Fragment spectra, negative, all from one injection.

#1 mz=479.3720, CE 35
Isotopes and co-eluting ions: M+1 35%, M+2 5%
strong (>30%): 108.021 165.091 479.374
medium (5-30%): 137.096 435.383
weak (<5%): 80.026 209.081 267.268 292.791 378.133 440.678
C29H51O5-; most likely C29H52O5 as [M-H]-. No structure assigned. (p = 0.99). Observed at 5.5 min.
Peaks: 137.096 C9H13O- | 165.091 C10H13O2- | 435.383 C28H51O3- | 479.374 precursor

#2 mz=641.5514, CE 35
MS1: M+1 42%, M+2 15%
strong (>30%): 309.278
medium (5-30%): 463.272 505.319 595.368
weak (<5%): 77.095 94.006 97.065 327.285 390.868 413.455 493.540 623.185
C42H73O4-; most likely C42H74O4 as [M-H]-. No structure assigned. (p = 0.98). Observed at 3.4 min.
Chance of each structure for C42H74O4 [M-H]-: 9-[(Z)-icos-11-enoyl]oxydocosa-10,13,16-trienoic acid, CCCCCC=CCC=CCC=CC(CCCCCCCC(=O)O)OC(=O)CCCCCCCCCC=CCCCCCCCC 0.19 | CCC=CCC=CCC=CCC=CCCCCCCCCC(=O)OC(CCCCCCCCCCC)CCCCCCCC(=O)O 0.05 | none of these 0.76
Peaks: 309.278 C20H37O2-

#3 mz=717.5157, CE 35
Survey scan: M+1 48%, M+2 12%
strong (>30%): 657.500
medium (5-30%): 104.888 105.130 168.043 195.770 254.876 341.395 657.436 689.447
sphingomyelin; SM 32:2;O2; C37H73N2O6P; [M+HCOO]-. Observed at 4.3 min.

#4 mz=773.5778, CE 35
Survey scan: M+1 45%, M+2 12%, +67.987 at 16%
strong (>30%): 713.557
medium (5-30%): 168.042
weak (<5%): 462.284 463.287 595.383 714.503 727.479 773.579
Level 3: SM 36:2;O2 | C41H81N2O6P | [M+HCOO]-. Observed at 6.6 min.
Peaks: 168.042 C4H11NO4P- | 713.557 C40H78N2O6P- | 773.579 precursor

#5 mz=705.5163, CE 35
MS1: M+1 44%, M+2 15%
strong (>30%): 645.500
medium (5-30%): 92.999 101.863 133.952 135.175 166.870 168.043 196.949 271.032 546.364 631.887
Lipid: SM 31:1;O2 (C36H73N2O6P, [M+HCOO]-). Observed at 4.7 min.
Peaks: 196.949 C3H2O8P-

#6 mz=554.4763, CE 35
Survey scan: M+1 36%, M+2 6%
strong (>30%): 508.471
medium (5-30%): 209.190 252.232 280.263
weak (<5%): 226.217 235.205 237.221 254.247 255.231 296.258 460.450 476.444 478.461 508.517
Composition C33H64NO5-; not identified further. (p = 1.00). Observed at 6.8 min.
Peaks: 209.190 C14H25O- | 237.221 C16H29O- | 252.232 C16H30NO- | 280.263 C18H34NO- | 508.471 C32H62NO3-

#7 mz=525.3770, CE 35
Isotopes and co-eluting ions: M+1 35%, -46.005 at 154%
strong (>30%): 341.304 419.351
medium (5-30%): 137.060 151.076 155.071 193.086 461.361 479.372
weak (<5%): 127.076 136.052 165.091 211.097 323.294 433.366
Composition C30H53O7-; not identified further. (p = 0.99). Observed at 3.4 min.
Peaks: 127.076 C7H11O2- | 137.060 C8H9O2- | 151.076 C9H11O2- | 155.071 C8H11O3- | 193.086 C11H13O3- | 341.304 C21H41O3- | 419.351 C27H47O3- | 461.361 C29H49O4- | 479.372 C29H51O5-

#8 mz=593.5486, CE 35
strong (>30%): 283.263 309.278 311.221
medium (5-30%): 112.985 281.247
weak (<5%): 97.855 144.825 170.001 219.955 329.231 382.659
Composition C38H73O4-; not identified further. Class: Fatty Acyls. (p = 0.93). Observed at 3.4 min.
Peaks: 281.247 C18H33O2- | 283.263 C18H35O2- | 309.278 C20H37O2- | 311.221 C18H31O4-

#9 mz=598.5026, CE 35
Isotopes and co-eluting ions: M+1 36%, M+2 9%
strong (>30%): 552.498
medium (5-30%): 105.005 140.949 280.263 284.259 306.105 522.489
Composition C35H68NO6-; not identified further. (p = 1.00). Observed at 6.1 min.
Peaks: 280.263 C18H34NO- | 284.259 C17H34NO2- | 522.489 C33H64NO3- | 552.498 C34H66NO4-

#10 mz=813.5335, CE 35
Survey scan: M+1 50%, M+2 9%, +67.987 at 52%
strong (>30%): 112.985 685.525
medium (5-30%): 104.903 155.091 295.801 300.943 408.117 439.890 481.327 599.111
Composition C41H79N2NaO10P-; not identified further. Another ion of the same compound would help confirm this. (p = 0.93). Observed at 5.5 min.
Peaks: 112.985 C2H2NaO4-

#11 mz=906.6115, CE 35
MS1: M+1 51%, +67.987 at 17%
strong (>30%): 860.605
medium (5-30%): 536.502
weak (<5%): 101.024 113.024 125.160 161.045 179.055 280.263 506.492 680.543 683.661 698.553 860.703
Composition C47H88NO15-; not identified further. (p = 0.99). Observed at 6.4 min.
Peaks: 280.263 C18H34NO- | 536.502 C34H66NO3- | 860.605 C46H86NO13-

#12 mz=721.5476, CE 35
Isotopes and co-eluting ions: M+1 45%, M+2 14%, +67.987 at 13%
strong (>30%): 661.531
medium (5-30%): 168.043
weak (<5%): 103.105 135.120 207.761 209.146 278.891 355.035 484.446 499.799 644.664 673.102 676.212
Lipid: SM 32:0;O2 (C37H77N2O6P, [M+HCOO]-). Only the total of carbons and double bonds is known. Observed at 5.7 min.

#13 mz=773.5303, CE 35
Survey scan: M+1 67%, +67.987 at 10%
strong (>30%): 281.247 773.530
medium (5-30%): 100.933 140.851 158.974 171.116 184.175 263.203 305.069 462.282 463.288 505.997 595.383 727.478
Lipid: PG 18:1_18:1 (C42H79O10P, [M-H]-). Observed at 5.5 min.
Peaks: 171.116 C13H15- | 281.247 C18H33O2- | 773.530 precursor

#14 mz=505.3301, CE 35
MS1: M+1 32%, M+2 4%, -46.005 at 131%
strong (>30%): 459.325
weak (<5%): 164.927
Composition C33H45O4-; not identified further. (p = 0.99). Observed at 5.3 min.
Peaks: 459.325 C32H43O2-

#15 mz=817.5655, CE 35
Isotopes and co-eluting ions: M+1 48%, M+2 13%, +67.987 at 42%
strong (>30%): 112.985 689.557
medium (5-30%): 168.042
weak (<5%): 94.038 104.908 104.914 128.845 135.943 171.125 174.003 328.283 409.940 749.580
Composition C41H83N2NaO10P-; not identified further. Another ion of the same compound would help confirm this. (p = 0.94). Observed at 6.8 min.
Peaks: 112.985 C2H2NaO4-

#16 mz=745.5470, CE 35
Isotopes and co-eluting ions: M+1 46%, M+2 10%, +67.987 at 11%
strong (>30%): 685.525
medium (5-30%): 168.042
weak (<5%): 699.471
Lipid SM 34:2;O2 (C39H77N2O6P, [M+HCOO]-); chains and positions are not fixed. (p = 0.98). Observed at 5.5 min.
Peaks: 168.042 C4H11NO4P- | 685.525 C38H74N2O6P-

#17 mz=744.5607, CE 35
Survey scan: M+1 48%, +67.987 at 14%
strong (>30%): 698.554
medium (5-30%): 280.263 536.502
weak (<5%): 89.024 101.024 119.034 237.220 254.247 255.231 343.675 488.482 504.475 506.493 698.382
Composition C41H78NO10-; not identified further. (p = 0.99). Observed at 6.8 min.
Peaks: 280.263 C18H34NO- | 536.502 C34H66NO3- | 698.554 C40H76NO8-

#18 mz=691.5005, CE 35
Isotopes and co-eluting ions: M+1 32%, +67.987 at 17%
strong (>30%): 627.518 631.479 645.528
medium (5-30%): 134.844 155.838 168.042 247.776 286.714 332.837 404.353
Lipid: SM 30:1;O2 (C35H71N2O6P, [M+HCOO]-). Observed at 4.2 min.
Peaks: 168.042 C4H11NO4P- | 404.353 C26H46NO2- | 631.479 C34H68N2O6P-

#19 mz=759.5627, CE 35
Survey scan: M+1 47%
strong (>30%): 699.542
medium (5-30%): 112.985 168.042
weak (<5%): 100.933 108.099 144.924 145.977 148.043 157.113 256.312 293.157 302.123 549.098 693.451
SM 35:2;O2, C40H79N2O6P, [M+HCOO]-; sphingomyelin by its class-specific fragments. Observed at 6.0 min.
Peaks: 168.042 C4H11NO4P- | 699.542 C39H76N2O6P-

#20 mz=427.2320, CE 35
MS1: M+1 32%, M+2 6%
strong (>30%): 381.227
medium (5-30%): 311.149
Composition C22H35O8-; not identified further. (p = 0.90). Observed at 3.6 min.
Peaks: 311.149 C16H23O6- | 381.227 C21H33O6-

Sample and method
Organism: Homo sapiens
MS platform: Obitrap ID-X Tribrid
This injection: material: tibial bone; time: 2-10 days (fresh, pre-placement); decomposition stage: Fresh; clinical group: deceased body donor; method: HILIC, negative ESI, metabolomics
Data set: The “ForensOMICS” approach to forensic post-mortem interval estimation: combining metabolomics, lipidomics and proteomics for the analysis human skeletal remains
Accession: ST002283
